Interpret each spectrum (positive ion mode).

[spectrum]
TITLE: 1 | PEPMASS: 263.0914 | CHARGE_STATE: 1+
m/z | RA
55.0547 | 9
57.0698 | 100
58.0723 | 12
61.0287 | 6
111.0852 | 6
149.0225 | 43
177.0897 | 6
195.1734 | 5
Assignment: Ion formula C14H15O5+; adduct and structure open. It comes off at 242 s.
Ranked candidates for C14H16O6 [M+H-H2O]+: 2-(2-butoxy-2-oxoethoxy)carbonylbenzoic acid, CCCCOC(=O)COC(=O)c1ccccc1C(=O)O 0.12; other 0.88
Peak formulas, by exact mass: 55.0547: C4H7+; 57.0698: C4H9+; 61.0287: C2H5O2+; 149.0225: C8H5O3+

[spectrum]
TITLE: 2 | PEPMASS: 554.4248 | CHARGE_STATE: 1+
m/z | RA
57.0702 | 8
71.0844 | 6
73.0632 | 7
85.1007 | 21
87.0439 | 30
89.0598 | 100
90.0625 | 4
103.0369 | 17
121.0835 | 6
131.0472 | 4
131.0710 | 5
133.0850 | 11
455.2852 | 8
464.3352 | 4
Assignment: Ion C28H60NO9+, likely [M+NH4]+ of C28H56O9; structure open. It comes off at 373 s.
Peak formulas, by exact mass: 57.0702: C4H9+; 85.1007: C6H13+; 87.0439: C4H7O2+; 89.0598: C4H9O2+; 131.0710: C6H11O3+; 133.0850: C6H13O3+

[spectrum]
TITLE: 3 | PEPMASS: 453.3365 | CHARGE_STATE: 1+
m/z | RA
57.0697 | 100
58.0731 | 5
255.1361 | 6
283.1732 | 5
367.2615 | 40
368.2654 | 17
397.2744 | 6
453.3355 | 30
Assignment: Ion formula C30H45O3+; adduct and structure open. It comes off at 468 s.
Peak formulas, by exact mass: 57.0697: C4H9+; 367.2615: C25H35O2+; 397.2744: C26H37O3+; 453.3355: C30H45O3+ precursor

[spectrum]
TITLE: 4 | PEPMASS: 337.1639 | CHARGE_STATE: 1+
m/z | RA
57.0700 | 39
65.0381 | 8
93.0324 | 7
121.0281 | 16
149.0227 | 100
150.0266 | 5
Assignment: Ion C18H25O6+, likely [M+H]+ of C18H24O6; structure open. Class: Benzene and substituted derivatives. It comes off at 243 s.
Ranked candidates for C18H24O6 [M+H]+: Butylphthalyl butylglycolate, CCCCOC(=O)COC(=O)c1ccccc1C(=O)OCCCC 0.13; 2-O-carboxy 1-O-(7-methyloctyl) benzene-1,2-dicarboxylate, CC(C)CCCCCCOC(=O)c1ccccc1C(=O)OC(=O)O 0.05; other 0.82
Peak formulas, by exact mass: 57.0700: C4H9+; 65.0381: C5H5+; 93.0324: C6H5O+; 121.0281: C7H5O2+; 149.0227: C8H5O3+

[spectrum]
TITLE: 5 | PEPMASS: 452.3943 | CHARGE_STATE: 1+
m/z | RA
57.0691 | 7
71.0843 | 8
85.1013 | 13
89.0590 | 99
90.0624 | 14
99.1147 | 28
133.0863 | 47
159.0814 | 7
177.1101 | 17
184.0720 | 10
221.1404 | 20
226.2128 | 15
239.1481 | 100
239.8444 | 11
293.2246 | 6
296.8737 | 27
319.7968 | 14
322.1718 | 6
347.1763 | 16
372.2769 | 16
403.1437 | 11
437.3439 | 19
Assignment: Ion C24H54NO6+, likely [M+NH4]+ of C24H50O6; structure open. It comes off at 385 s.
Ranked candidates for C24H50O6 [M+NH4]+: CCCCCCCCCCCCCCOCCOCCOCCOCCOCCO 0.46; CCCCCCCOCCOCCOCCOCCOCCOCCCCCCC 0.19; CCCCCCCCOCCOCCOCCOCCOCCOCCCCCC 0.06; CCCCCCCCCCOCCOCCOCCOCCOCCOCCCC 0.04; other 0.25
Peak formulas, by exact mass: 57.0691: C4H9+; 85.1013: C6H13+; 239.1481: C10H23O6+

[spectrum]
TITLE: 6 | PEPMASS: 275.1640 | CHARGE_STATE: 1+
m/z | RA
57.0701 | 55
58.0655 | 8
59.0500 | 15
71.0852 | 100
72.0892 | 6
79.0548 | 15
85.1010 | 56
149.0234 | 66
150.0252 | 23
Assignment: Ion formula C17H23O3+; adduct and structure open. Class: Benzene and substituted derivatives. It comes off at 579 s.
Peak formulas, by exact mass: 57.0701: C4H9+; 59.0500: C3H7O+; 71.0852: C5H11+; 79.0548: C6H7+; 85.1010: C6H13+; 149.0234: C8H5O3+

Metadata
Organism: Tunicata
Instrument: 6545 Q-TOF LC/MS
Study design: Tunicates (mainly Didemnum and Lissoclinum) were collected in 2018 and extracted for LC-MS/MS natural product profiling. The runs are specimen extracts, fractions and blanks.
Preparation in this study: Tunicate extracts, some SPE fractions, analysed on an Agilent 6545 Q-TOF LC/MS.
Sample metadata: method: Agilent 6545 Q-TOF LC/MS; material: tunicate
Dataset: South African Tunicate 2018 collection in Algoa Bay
